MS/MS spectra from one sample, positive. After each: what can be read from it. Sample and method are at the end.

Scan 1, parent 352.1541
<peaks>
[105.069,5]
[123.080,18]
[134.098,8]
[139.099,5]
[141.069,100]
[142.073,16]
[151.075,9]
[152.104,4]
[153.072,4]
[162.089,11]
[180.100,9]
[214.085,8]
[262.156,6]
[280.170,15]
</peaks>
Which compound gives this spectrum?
Ion formula C21H22NO4+; adduct and structure open. RT = 4.7 min

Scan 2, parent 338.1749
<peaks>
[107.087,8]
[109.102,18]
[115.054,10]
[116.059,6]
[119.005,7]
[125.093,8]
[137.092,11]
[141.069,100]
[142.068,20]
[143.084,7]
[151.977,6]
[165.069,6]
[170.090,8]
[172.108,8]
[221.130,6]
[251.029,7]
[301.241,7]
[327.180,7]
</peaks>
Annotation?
Main product ions: 165.069 C13H9+, 143.084 C11H11+, 141.069 C11H9+, 115.054 C9H7+. Ion formula C21H24NO3+; adduct and structure open. Likely class: Naphthalenes. RT = 4.8 min

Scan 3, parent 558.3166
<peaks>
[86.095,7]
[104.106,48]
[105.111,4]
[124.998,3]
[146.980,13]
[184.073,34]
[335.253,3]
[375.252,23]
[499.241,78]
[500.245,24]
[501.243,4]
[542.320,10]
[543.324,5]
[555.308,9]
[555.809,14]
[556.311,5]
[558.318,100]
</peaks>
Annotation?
[M+Na]+ of PC 18:1, C26H50NO8P. RT = 5.5 min

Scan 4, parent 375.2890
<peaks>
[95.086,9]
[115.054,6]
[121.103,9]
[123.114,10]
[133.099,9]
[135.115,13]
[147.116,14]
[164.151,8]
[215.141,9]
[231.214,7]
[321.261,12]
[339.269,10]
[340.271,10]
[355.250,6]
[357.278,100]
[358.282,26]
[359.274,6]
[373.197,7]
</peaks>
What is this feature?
Ion formula C24H39O3+; adduct and structure open. RT = 5.5 min.
Ranked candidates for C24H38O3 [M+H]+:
0.08 CC(CCC(=O)O)C1CCC2C3C(=O)CC4CCCCC4(C)C3CCC12C
0.04 CC(CCC(=O)O)C1CCC2C3CC(=O)C4CCCCC4(C)C3CCC12C
0.88 other

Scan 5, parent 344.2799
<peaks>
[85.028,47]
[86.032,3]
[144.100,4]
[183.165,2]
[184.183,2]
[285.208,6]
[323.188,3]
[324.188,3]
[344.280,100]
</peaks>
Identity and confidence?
Ion formula C19H38NO4+; adduct and structure open. RT = 5.8 min

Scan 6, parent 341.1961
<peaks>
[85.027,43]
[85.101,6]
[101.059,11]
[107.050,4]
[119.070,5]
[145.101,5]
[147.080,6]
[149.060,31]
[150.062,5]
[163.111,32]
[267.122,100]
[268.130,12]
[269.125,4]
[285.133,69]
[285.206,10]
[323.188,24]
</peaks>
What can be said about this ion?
Assigned ions: 267.122 C14H19O5+, 85.027 C4H5O2+. Ion C18H29O6+, likely [M+H]+ of C18H28O6; structure open. RT = 5.9 min.
Ranked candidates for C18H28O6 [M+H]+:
0.21 CC(C)(C)c1cc(CCC(=O)OCC(CO)(CO)CO)ccc1O (in silico)
0.79 other

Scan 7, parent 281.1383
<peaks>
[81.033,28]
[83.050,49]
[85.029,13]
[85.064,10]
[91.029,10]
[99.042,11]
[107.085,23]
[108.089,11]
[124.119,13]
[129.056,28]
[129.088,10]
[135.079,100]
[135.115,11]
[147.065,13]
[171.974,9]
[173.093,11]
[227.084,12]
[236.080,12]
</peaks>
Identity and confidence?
Ion formula C15H21O5+; adduct and structure open. RT = 6.2 min

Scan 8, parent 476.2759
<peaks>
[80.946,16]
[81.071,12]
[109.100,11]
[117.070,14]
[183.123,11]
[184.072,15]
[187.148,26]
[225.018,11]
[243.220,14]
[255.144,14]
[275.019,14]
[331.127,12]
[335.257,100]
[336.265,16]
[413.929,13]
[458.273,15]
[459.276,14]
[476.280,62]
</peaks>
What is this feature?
Precursor ion composition C23H43NO7P+; no structure assigned. RT = 6.6 min

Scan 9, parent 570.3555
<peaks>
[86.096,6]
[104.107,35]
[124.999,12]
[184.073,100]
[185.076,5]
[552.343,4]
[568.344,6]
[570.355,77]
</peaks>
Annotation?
Fragments: 184.073 C5H15NO4P+, 124.999 C2H6O4P+, 104.107 C5H14NO+. Ion C30H53NO7P+, likely [M+H]+ of C30H52NO7P; structure open. Likely class: Glycerophospholipids. RT = 7.2 min

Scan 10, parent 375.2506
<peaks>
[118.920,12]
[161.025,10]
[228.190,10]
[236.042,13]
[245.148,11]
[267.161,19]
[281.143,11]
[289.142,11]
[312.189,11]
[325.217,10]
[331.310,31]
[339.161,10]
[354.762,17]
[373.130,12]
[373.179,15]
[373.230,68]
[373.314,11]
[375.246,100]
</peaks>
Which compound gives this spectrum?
Unknown. RT = 8.3 min

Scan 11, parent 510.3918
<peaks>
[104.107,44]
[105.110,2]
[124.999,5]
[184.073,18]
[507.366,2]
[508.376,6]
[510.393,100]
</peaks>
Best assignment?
Peaks explained: 184.073 C5H15NO4P+, 104.107 C5H14NO+. Tentative: LPC O-18:0 (C26H56NO6P, [M+H]+). Compound class: ether lysophosphatidylcholine. RT = 8.4 min

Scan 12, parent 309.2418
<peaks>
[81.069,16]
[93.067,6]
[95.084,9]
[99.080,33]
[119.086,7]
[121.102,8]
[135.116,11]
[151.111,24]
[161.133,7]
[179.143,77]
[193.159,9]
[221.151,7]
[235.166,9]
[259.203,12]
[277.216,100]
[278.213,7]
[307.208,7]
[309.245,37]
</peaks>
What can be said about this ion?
Ion formula C19H33O3+; adduct and structure open. RT = 9.0 min

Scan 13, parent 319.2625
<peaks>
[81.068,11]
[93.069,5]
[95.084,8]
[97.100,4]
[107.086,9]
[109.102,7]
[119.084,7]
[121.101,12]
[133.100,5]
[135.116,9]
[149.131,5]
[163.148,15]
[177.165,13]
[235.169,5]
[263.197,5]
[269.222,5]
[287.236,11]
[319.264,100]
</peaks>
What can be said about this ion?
Ion formula C21H35O2+; adduct and structure open. RT = 9.2 min

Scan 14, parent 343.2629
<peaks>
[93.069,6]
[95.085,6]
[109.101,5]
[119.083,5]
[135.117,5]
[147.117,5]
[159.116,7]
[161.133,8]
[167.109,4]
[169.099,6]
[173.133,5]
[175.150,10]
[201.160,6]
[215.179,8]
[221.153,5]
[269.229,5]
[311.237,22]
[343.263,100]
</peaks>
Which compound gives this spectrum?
Assigned ions: 311.237 C22H31O+, 215.179 C16H23+, 161.133 C12H17+, 159.116 C12H15+. Ion formula C23H35O2+; adduct and structure open. RT = 10.7 min

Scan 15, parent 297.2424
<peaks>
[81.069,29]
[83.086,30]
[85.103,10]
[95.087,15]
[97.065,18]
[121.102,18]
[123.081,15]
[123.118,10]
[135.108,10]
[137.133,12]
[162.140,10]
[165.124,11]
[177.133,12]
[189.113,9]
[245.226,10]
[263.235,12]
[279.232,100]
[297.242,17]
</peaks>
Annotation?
Assigned ions: 279.232 C18H31O2+, 97.065 C6H9O+, 83.086 C6H11+, 81.069 C6H9+. Ion formula C18H33O3+; adduct and structure open. RT = 11.3 min

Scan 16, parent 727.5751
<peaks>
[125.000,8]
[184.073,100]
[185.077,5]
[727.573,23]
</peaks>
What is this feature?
Peaks explained: 184.073 C5H15NO4P+, 125.000 C2H6O4P+. Ion C41H80N2O6P+, likely [M+H]+ of C41H79N2O6P; structure open. Likely class: Sphingolipids. RT = 11.6 min

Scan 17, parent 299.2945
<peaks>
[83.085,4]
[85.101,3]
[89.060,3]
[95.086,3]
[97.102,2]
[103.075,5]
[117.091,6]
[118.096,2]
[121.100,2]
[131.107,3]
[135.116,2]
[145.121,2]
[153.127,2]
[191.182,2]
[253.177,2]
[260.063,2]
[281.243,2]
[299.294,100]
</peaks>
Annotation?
Fragment formulas: 117.091 C6H13O2+, 103.075 C5H11O2+, 83.085 C6H11+. Ion C19H39O2+, likely [M+H]+ of C19H38O2; structure open. Likely class: Fatty Acyls. RT = 12.4 min.
Ranked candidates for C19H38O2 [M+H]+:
0.47 Methyl stearate, CCCCCCCCCCCCCCCCCC(=O)OC
0.53 other

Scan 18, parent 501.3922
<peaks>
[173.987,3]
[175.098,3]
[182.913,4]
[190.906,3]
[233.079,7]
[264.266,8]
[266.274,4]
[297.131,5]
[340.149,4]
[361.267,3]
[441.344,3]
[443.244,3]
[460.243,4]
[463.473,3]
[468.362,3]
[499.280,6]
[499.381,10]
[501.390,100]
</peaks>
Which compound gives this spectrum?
Unknown. RT = 13.0 min

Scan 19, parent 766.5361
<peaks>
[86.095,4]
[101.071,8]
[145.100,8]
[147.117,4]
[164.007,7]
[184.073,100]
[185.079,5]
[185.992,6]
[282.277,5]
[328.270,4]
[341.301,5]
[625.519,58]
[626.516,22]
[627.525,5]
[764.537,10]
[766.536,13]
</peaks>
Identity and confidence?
Ion formula C43H77NO8P+; adduct and structure open. Likely class: Glycerophospholipids. RT = 13.5 min

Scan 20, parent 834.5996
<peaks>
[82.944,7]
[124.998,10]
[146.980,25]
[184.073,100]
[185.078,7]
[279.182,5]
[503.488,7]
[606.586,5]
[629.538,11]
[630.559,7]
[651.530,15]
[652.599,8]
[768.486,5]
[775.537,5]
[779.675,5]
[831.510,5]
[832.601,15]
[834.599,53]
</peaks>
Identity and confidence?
[M+H]+ of PC 40:6, C48H84NO8P. RT = 13.6 min

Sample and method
Organism: Homo sapiens
MS platform: maXis 4G
Preparation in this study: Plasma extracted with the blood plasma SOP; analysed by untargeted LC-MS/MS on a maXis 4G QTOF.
Material: blood plasma
Clinical group: liver cirrhosis
Project: Nobel twin study blood plasma
